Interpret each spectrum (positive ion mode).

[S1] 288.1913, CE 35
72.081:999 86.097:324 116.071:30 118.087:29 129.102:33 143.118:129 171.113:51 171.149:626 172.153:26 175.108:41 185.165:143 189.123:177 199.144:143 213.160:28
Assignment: Ion C13H26N3O4+, likely [M+H]+ of C13H25N3O4; structure open. It comes off at 4.1 min.
Structure candidates for C13H25N3O4 [M+H]+, most likely first: 27% Val-Val-Ala, CC(NC(=O)C(NC(=O)C(N)C(C)C)C(C)C)C(=O)O; 7% Val-Ala-Val, CC(NC(=O)C(N)C(C)C)C(=O)NC(C(=O)O)C(C)C; 66% something else
Fragment ions: 199.144 C10H19N2O2+; 189.123 C8H17N2O3+; 185.165 C10H21N2O+; 175.108 C7H15N2O3+; 171.149 C9H19N2O+; 171.113 C8H15N2O2+; 143.118 C7H15N2O+; 86.097 C5H12N+; 72.081 C4H10N+

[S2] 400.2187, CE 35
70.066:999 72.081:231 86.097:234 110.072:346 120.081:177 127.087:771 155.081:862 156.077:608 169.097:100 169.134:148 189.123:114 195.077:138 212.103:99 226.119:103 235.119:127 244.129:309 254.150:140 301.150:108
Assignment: Ion C17H30N5O6+, likely [M+H]+ of C17H29N5O6; structure open. It comes off at 4.2 min.
Fragment ions: 301.150 C12H21N4O5+; 254.150 C12H20N3O3+; 244.129 C10H18N3O4+; 235.119 C11H15N4O2+; 226.119 C10H16N3O3+; 212.103 C9H14N3O3+; 195.077 C9H11N2O3+; 189.123 C8H17N2O3+; 169.134 C9H17N2O+; 169.097 C8H13N2O2+; 156.077 C6H10N3O2+; 155.081 C7H11N2O2+; 127.087 C6H11N2O+; 120.081 C8H10N+; 110.072 C5H8N3+; 86.097 C5H12N+; 72.081 C4H10N+; 70.066 C4H8N+

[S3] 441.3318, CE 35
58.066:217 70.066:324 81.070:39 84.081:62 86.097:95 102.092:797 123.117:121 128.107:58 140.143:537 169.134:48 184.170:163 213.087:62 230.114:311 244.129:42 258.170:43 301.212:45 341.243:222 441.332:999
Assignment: Ion C24H45N2O5+, likely [M+H]+ of C24H44N2O5; structure open. Class: Piperidines. It comes off at 4.1 min.
Structure candidates for C24H44N2O5 [M+H]+, most likely first: 12% CC1(C)CC(OC(=O)CCC(=O)OC2CC(C)(C)N(CCO)C(C)(C)C2)CC(C)(C)N1 (in silico); 88% something else
Fragment ions: 441.332 C24H45N2O5+ (precursor); 341.243 C18H33N2O4+; 301.212 C15H29N2O4+; 258.170 C13H24NO4+; 213.087 C9H13N2O4+; 184.170 C11H22NO+; 169.134 C9H17N2O+; 140.143 C9H18N+; 128.107 C7H14NO+; 123.117 C9H15+; 102.092 C5H12NO+; 86.097 C5H12N+; 84.081 C5H10N+; 81.070 C6H9+; 70.066 C4H8N+; 58.066 C3H8N+

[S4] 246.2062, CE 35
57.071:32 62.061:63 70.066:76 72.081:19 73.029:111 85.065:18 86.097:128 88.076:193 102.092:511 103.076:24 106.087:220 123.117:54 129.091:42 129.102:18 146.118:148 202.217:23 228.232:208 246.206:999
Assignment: Ion formula C13H28NO3+; adduct and structure open. It comes off at 4.0 min.
Fragment ions: 246.206 C13H28NO3+ (precursor); 202.217 C12H28NO+; 146.118 C7H16NO2+; 129.091 C7H13O2+; 123.117 C9H15+; 106.087 C4H12NO2+; 103.076 C5H11O2+; 102.092 C5H12NO+; 88.076 C4H10NO+; 86.097 C5H12N+; 73.029 C3H5O2+; 70.066 C4H8N+; 62.061 C2H8NO+; 57.071 C4H9+

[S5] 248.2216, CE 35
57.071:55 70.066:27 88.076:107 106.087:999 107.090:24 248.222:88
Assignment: Ion formula C13H30NO3+; adduct and structure open. It comes off at 4.1 min.
Fragment ions: 248.222 C13H30NO3+ (precursor); 106.087 C4H12NO2+; 88.076 C4H10NO+; 57.071 C4H9+

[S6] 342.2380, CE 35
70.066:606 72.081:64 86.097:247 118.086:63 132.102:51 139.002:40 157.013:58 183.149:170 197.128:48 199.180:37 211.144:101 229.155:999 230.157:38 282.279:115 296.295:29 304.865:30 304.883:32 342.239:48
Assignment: C17H31N3O4, seen as [M+H]+. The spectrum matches diprotin A, CCC(C)C(N)C(=O)N1CCCC1C(=O)NC(C(=O)O)C(C)CC (MSI level 2). No standard was run, so an isomer is possible. It comes off at 4.0 min.
Fragment ions: 342.239 C17H32N3O4+ (precursor); 229.155 C11H21N2O3+; 211.144 C11H19N2O2+; 183.149 C10H19N2O+; 132.102 C6H14NO2+; 118.086 C5H12NO2+; 86.097 C5H12N+; 72.081 C4H10N+; 70.066 C4H8N+

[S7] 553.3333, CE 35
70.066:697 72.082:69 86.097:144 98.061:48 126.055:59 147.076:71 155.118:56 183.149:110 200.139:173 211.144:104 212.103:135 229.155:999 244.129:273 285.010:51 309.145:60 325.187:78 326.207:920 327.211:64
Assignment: Ion C26H45N6O7+, likely [M+H]+ of C26H44N6O7; structure open. It comes off at 4.1 min.
Fragment ions: 326.207 C16H28N3O4+; 325.187 C15H25N4O4+; 309.145 C15H21N2O5+; 244.129 C10H18N3O4+; 229.155 C11H21N2O3+; 212.103 C9H14N3O3+; 211.144 C11H19N2O2+; 200.139 C9H18N3O2+; 183.149 C10H19N2O+; 155.118 C8H15N2O+; 147.076 C5H11N2O3+; 126.055 C6H8NO2+; 98.061 C5H8NO+; 86.097 C5H12N+; 72.082 C4H10N+; 70.066 C4H8N+

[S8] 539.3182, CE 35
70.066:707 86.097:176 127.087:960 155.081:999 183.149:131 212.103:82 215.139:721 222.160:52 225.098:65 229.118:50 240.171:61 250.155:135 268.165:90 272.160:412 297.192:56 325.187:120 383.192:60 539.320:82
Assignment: Ion C25H43N6O7+, likely [M+H]+ of C25H42N6O7; structure open. Class: Polypeptides. It comes off at 4.2 min.
Structure candidates for C25H42N6O7 [M+H]+, most likely first: 25% CCC(C)C(NC(=O)C1CCCN1C(=O)CN)C(=O)NCC(=O)N1CCCC1C(=O)NC(C(=O)O)C(C)C; 6% CC(C)CC(NC(=O)C1CCCN1C(=O)CN)C(=O)NCC(=O)N1CCCC1C(=O)NC(C(=O)O)C(C)C (in silico); 69% something else
Fragment ions: 539.320 C25H43N6O7+ (precursor); 325.187 C15H25N4O4+; 272.160 C12H22N3O4+; 268.165 C13H22N3O3+; 250.155 C13H20N3O2+; 240.171 C12H22N3O2+; 229.118 C10H17N2O4+; 222.160 C12H20N3O+; 215.139 C10H19N2O3+; 212.103 C9H14N3O3+; 183.149 C10H19N2O+; 155.081 C7H11N2O2+; 127.087 C6H11N2O+; 86.097 C5H12N+; 70.066 C4H8N+

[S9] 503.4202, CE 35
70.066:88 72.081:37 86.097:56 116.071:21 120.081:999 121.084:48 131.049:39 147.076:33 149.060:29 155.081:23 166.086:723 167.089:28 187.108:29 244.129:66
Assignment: Ion C31H55N2O3+, likely [M+NH4]+ of C31H51NO3; structure open. It comes off at 4.2 min.
Fragment ions: 166.086 C9H12NO2+; 120.081 C8H10N+; 86.097 C5H12N+; 70.066 C4H8N+

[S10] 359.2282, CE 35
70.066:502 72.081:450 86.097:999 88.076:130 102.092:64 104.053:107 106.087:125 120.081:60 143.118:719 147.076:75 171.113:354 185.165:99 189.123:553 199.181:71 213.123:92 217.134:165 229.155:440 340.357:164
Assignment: Ion C16H31N4O5+, likely [M+H]+ of C16H30N4O5; structure open. It comes off at 4.1 min.
Fragment ions: 229.155 C11H21N2O3+; 217.134 C13H17N2O+; 213.123 C10H17N2O3+; 199.181 C11H23N2O+; 189.123 C8H17N2O3+; 185.165 C10H21N2O+; 171.113 C8H15N2O2+; 147.076 C5H11N2O3+; 143.118 C7H15N2O+; 120.081 C8H10N+; 106.087 C4H12NO2+; 102.092 C5H12NO+; 88.076 C4H10NO+; 86.097 C5H12N+; 72.081 C4H10N+; 70.066 C4H8N+

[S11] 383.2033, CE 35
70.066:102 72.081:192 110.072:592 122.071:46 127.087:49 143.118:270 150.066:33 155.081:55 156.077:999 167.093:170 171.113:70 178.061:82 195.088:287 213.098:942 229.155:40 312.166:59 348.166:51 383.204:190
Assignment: Ion C16H27N6O5+, likely [M+H]+ of C16H26N6O5; structure open. Class: Polypeptides. It comes off at 4.2 min.
Structure candidates for C16H26N6O5 [M+H]+, most likely first: 18% CC(N)C(=O)NC(C(=O)NCC(=O)NC(Cc1cnc[nH]1)C(=O)O)C(C)C (in silico); 82% something else
Fragment ions: 383.204 C16H27N6O5+ (precursor); 312.166 C13H22N5O4+; 229.155 C11H21N2O3+; 213.098 C8H13N4O3+; 195.088 C8H11N4O2+; 178.061 C8H8N3O2+; 171.113 C8H15N2O2+; 156.077 C6H10N3O2+; 155.081 C7H11N2O2+; 143.118 C7H15N2O+; 127.087 C6H11N2O+; 122.071 C6H8N3+; 110.072 C5H8N3+; 72.081 C4H10N+; 70.066 C4H8N+

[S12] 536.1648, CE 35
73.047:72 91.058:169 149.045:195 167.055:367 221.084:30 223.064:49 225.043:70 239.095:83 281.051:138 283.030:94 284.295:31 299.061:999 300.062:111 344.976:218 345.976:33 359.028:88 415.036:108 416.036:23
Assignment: No annotation. It comes off at 3.8 min.

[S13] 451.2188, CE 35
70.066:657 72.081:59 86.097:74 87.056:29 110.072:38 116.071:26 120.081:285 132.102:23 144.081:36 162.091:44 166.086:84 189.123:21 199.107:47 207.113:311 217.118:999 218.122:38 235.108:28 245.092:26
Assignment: Ion formula C21H31N4O7+; adduct and structure open. Class: Polypeptides. It comes off at 4.2 min.
Fragment ions: 217.118 C9H17N2O4+; 207.113 C11H15N2O2+; 199.107 C9H15N2O3+; 166.086 C9H12NO2+; 162.091 C10H12NO+; 120.081 C8H10N+; 86.097 C5H12N+; 72.081 C4H10N+; 70.066 C4H8N+

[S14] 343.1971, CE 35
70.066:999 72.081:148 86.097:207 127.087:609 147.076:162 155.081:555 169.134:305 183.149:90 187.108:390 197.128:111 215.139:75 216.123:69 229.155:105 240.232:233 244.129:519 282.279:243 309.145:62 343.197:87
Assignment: Ion C15H27N4O5+, likely [M+H]+ of C15H26N4O5; structure open. It comes off at 4.1 min.
Fragment ions: 343.197 C15H27N4O5+ (precursor); 244.129 C10H18N3O4+; 229.155 C11H21N2O3+; 216.123 C10H18NO4+; 215.139 C10H19N2O3+; 197.128 C10H17N2O2+; 187.108 C8H15N2O3+; 183.149 C10H19N2O+; 169.134 C9H17N2O+; 155.081 C7H11N2O2+; 147.076 C5H11N2O3+; 127.087 C6H11N2O+; 86.097 C5H12N+; 72.081 C4H10N+; 70.066 C4H8N+

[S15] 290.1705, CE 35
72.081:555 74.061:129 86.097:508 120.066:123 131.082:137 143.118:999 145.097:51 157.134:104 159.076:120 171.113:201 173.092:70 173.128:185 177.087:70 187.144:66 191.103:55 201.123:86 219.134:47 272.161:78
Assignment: Ion C12H24N3O5+, likely [M+H]+ of C12H23N3O5; structure open. It comes off at 4.1 min.
Structure candidates for C12H23N3O5 [M+H]+, most likely first: 8% Gly-Thr-Ile, CCC(C)C(NC(=O)C(NC(=O)CN)C(C)O)C(=O)O; 4% Ser-Ala-Ile, CCC(C)C(NC(=O)C(C)NC(=O)C(N)CO)C(=O)O; 4% Gly-Ile-Thr, CCC(C)C(NC(=O)CN)C(=O)NC(C(=O)O)C(C)O; 84% something else
Fragment ions: 272.161 C12H22N3O4+; 219.134 C9H19N2O4+; 201.123 C9H17N2O3+; 191.103 C7H15N2O4+; 187.144 C9H19N2O2+; 177.087 C6H13N2O4+; 173.128 C8H17N2O2+; 173.092 C7H13N2O3+; 171.113 C8H15N2O2+; 159.076 C6H11N2O3+; 157.134 C8H17N2O+; 145.097 C6H13N2O2+; 143.118 C7H15N2O+; 131.082 C5H11N2O2+; 120.066 C4H10NO3+; 86.097 C5H12N+; 74.061 C3H8NO+; 72.081 C4H10N+

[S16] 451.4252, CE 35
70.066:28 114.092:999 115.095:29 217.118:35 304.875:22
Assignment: Tentative composition C28H55N2O2+. This ion alone may not settle the call. It comes off at 3.9 min.
Fragment ions: 114.092 C6H12NO+

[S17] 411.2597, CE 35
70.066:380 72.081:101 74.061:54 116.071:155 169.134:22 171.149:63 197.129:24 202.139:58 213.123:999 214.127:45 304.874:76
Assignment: Ion C20H35N4O5+, likely [M+H]+ of C20H34N4O5; structure open. It comes off at 4.1 min.
Structure candidates for C20H34N4O5 [M+H]+, most likely first: 63% CC(C)C(N)C(=O)NC(C(=O)N1CCCC1C(=O)N1CCCC1C(=O)O)C(C)C; 37% something else
Fragment ions: 213.123 C10H17N2O3+; 171.149 C9H19N2O+; 116.071 C5H10NO2+; 74.061 C3H8NO+; 72.081 C4H10N+; 70.066 C4H8N+

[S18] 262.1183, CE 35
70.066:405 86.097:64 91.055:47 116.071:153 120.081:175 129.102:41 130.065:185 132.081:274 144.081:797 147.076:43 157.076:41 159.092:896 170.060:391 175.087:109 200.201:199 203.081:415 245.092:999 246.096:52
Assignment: Level 3: C13H15N3O3 | [M+H]+ | Trp-gly or isomer | NC(Cc1c[nH]c2ccccc12)C(=O)NCC(=O)O. It comes off at 4.1 min.
Fragment ions: 245.092 C13H13N2O3+; 203.081 C11H11N2O2+; 170.060 C11H8NO+; 159.092 C10H11N2+; 144.081 C10H10N+; 132.081 C9H10N+; 130.065 C9H8N+

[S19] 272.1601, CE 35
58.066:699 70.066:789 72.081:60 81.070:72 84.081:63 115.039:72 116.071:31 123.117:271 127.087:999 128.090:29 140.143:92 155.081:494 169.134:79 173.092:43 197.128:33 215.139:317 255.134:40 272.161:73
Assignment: Ion formula C12H22N3O4+; adduct and structure open. It comes off at 4.2 min.
Fragment ions: 272.161 C12H22N3O4+ (precursor); 255.134 C12H19N2O4+; 215.139 C10H19N2O3+; 173.092 C7H13N2O3+; 169.134 C9H17N2O+; 155.081 C7H11N2O2+; 140.143 C9H18N+; 127.087 C6H11N2O+; 123.117 C9H15+; 115.039 C5H7O3+; 84.081 C5H10N+; 81.070 C6H9+; 72.081 C4H10N+; 70.066 C4H8N+; 58.066 C3H8N+

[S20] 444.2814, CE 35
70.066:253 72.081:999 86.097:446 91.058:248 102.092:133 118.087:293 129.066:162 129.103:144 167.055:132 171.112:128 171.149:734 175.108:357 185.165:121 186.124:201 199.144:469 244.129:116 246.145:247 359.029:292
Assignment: Ion C20H38N5O6+, likely [M+H]+ of C20H37N5O6; structure open. It comes off at 4.1 min.
Structure candidates for C20H37N5O6 [M+H]+, most likely first: 21% CC(NC(=O)C(NC(=O)C(N)C(C)C)C(C)C)C(=O)NCC(=O)NC(C(=O)O)C(C)C (in silico); 79% something else
Fragment ions: 246.145 C10H20N3O4+; 244.129 C10H18N3O4+; 199.144 C10H19N2O2+; 186.124 C8H16N3O2+; 185.165 C10H21N2O+; 175.108 C7H15N2O3+; 171.149 C9H19N2O+; 171.112 C8H15N2O2+; 167.055 C5H11O6+; 129.103 C6H13N2O+; 129.066 C5H9N2O2+; 118.087 C5H12NO2+; 102.092 C5H12NO+; 86.097 C5H12N+; 72.081 C4H10N+; 70.066 C4H8N+

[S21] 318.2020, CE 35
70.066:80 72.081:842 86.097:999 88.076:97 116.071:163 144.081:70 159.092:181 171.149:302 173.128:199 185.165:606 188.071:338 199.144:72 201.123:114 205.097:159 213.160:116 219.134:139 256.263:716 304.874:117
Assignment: Ion C14H28N3O5+, likely [M+H]+ of C14H27N3O5; structure open. It comes off at 4.1 min.
Fragment ions: 219.134 C9H19N2O4+; 213.160 C11H21N2O2+; 205.097 C11H13N2O2+; 201.123 C9H17N2O3+; 199.144 C10H19N2O2+; 185.165 C10H21N2O+; 173.128 C8H17N2O2+; 171.149 C9H19N2O+; 159.092 C10H11N2+; 144.081 C10H10N+; 116.071 C5H10NO2+; 88.076 C4H10NO+; 86.097 C5H12N+; 72.081 C4H10N+; 70.066 C4H8N+

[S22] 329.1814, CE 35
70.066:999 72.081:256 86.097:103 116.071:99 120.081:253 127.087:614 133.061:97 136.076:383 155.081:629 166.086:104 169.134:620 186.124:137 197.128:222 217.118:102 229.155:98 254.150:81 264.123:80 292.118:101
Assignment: Ion C14H25N4O5+, likely [M+H]+ of C14H24N4O5; structure open. It comes off at 4.1 min.
Fragment ions: 254.150 C12H20N3O3+; 229.155 C11H21N2O3+; 217.118 C9H17N2O4+; 197.128 C10H17N2O2+; 186.124 C8H16N3O2+; 169.134 C9H17N2O+; 166.086 C9H12NO2+; 155.081 C7H11N2O2+; 136.076 C8H10NO+; 133.061 C4H9N2O3+; 127.087 C6H11N2O+; 120.081 C8H10N+; 116.071 C5H10NO2+; 86.097 C5H12N+; 72.081 C4H10N+; 70.066 C4H8N+

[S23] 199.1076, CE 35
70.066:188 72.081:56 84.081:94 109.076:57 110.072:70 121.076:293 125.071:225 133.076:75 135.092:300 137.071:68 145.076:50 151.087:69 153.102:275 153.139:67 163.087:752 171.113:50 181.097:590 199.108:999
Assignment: Ion formula C9H15N2O3+; adduct and structure open. Class: Diazines. It comes off at 4.2 min.
Fragment ions: 199.108 C9H15N2O3+ (precursor); 181.097 C9H13N2O2+; 171.113 C8H15N2O2+; 163.087 C9H11N2O+; 153.102 C8H13N2O+; 151.087 C8H11N2O+; 145.076 C9H9N2+; 137.071 C7H9N2O+; 135.092 C8H11N2+; 133.076 C8H9N2+; 125.071 C6H9N2O+; 121.076 C7H9N2+; 109.076 C6H9N2+; 84.081 C5H10N+; 72.081 C4H10N+; 70.066 C4H8N+

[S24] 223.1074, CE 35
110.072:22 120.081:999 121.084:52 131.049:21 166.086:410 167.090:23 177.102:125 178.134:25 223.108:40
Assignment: C11H14N2O3, seen as [M+H]+. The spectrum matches Glycyl-L-phenylalanine, c1cccc(CC(NC(=O)CN)C(=O)O)c1 (MSI level 2). It comes off at 4.1 min.
Fragment ions: 223.108 C11H15N2O3+ (precursor); 177.102 C10H13N2O+; 166.086 C9H12NO2+; 131.049 C9H7O+; 120.081 C8H10N+ phenylalanine immonium

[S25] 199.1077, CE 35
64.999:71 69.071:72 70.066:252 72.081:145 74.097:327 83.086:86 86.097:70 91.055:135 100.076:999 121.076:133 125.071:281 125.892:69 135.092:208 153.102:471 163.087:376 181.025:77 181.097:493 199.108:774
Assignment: Ion C9H15N2O3+, likely [M+H]+ of C9H14N2O3; structure open. It comes off at 3.8 min.
Structure candidates for C9H14N2O3 [M+H]+, most likely first: 9% 2-Methyl-3-(2',3',4'-trihydroxybutyl)pyrazine, Cc1nccnc1CC(O)C(O)CO; 8% 4-(6-methylpyrazin-2-yl)butane-1,2,3-triol, Cc1cncc(CC(O)C(O)CO)n1; 83% something else
Fragment ions: 199.108 C9H15N2O3+ (precursor); 181.097 C9H13N2O2+; 163.087 C9H11N2O+; 153.102 C8H13N2O+; 135.092 C8H11N2+; 125.071 C6H9N2O+; 121.076 C7H9N2+; 100.076 C5H10NO+; 91.055 C7H7+; 86.097 C5H12N+; 83.086 C6H11+; 74.097 C4H12N+; 72.081 C4H10N+; 70.066 C4H8N+; 69.071 C5H9+

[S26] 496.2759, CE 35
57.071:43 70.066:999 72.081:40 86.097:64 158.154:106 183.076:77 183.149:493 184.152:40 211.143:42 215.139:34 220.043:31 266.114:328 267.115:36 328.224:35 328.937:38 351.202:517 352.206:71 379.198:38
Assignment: Ion C23H38N5O7+, likely [M+H]+ of C23H37N5O7; structure open. Class: Polypeptides. It comes off at 4.0 min.
Structure candidates for C23H37N5O7 [M+H]+, most likely first: 8% CCC(C)C(NC(=O)C1CCCN1C(=O)CNC(=O)C1CCC(=O)N1)C(=O)NC(C(=O)O)C(C)C (in silico); 6% CC(C)CC(NC(=O)C1CCCN1C(=O)CNC(=O)C1CCC(=O)N1)C(=O)NC(C(=O)O)C(C)C (in silico); 86% something else
Fragment ions: 351.202 C17H27N4O4+; 266.114 C12H16N3O4+; 183.149 C10H19N2O+; 183.076 C8H11N2O3+; 158.154 C9H20NO+; 86.097 C5H12N+; 70.066 C4H8N+; 57.071 C4H9+

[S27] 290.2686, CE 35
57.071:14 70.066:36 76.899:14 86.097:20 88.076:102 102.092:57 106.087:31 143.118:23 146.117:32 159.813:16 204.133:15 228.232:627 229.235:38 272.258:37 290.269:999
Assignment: Ion C16H36NO3+, likely [M+H]+ of C16H35NO3; structure open. It comes off at 3.8 min.
Structure candidates for C16H35NO3 [M+H]+, most likely first: 23% N,N-bis(2-hydroxyethyl)dodecan-1-amine oxide, CCCCCCCCCCCC[N+]([O-])(CCO)CCO; 21% 2-[decyl-[2-(2-hydroxyethoxy)ethyl]amino]ethanol, CCCCCCCCCCN(CCO)CCOCCO; 5% 1-[bis(2-hydroxyethyl)amino]dodecan-2-ol, CCCCCCCCCCC(O)CN(CCO)CCO; 51% something else
Fragment ions: 290.269 C16H36NO3+ (precursor); 228.232 C14H30NO+; 146.117 C7H16NO2+; 106.087 C4H12NO2+; 102.092 C5H12NO+; 88.076 C4H10NO+; 70.066 C4H8N+

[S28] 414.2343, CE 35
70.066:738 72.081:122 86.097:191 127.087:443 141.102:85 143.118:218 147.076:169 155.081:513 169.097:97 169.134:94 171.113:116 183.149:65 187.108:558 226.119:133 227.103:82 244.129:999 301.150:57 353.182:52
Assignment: Ion C18H32N5O6+, likely [M+H]+ of C18H31N5O6; structure open. It comes off at 4.1 min.
Fragment ions: 353.182 C16H25N4O5+; 244.129 C10H18N3O4+; 227.103 C10H15N2O4+; 226.119 C10H16N3O3+; 187.108 C8H15N2O3+; 183.149 C10H19N2O+; 171.113 C8H15N2O2+; 169.134 C9H17N2O+; 169.097 C8H13N2O2+; 155.081 C7H11N2O2+; 147.076 C5H11N2O3+; 143.118 C7H15N2O+; 141.102 C7H13N2O+; 127.087 C6H11N2O+; 86.097 C5H12N+; 72.081 C4H10N+; 70.066 C4H8N+

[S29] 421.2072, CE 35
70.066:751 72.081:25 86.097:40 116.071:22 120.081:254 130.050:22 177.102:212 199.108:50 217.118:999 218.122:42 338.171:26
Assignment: Ion C20H29N4O6+, likely [M+H]+ of C20H28N4O6; structure open. It comes off at 4.2 min.
Structure candidates for C20H28N4O6 [M+H]+, most likely first: 20% CC(O)C(NC(=O)C1CCCN1C(=O)C(Cc1ccccc1)NC(=O)CN)C(=O)O (in silico); 80% something else
Fragment ions: 217.118 C9H17N2O4+; 199.108 C9H15N2O3+; 177.102 C10H13N2O+; 120.081 C8H10N+; 86.097 C5H12N+; 70.066 C4H8N+

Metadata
Source: Bacteroides thetaiotaomicron
Acquired on: Thermo Q-Exactive HF
Material: microbial cells
Time: 24 h
Method: HILIC-HRMS
Treatment: 13C-labelled inulin tracer
Strain: ATCC 29148
Run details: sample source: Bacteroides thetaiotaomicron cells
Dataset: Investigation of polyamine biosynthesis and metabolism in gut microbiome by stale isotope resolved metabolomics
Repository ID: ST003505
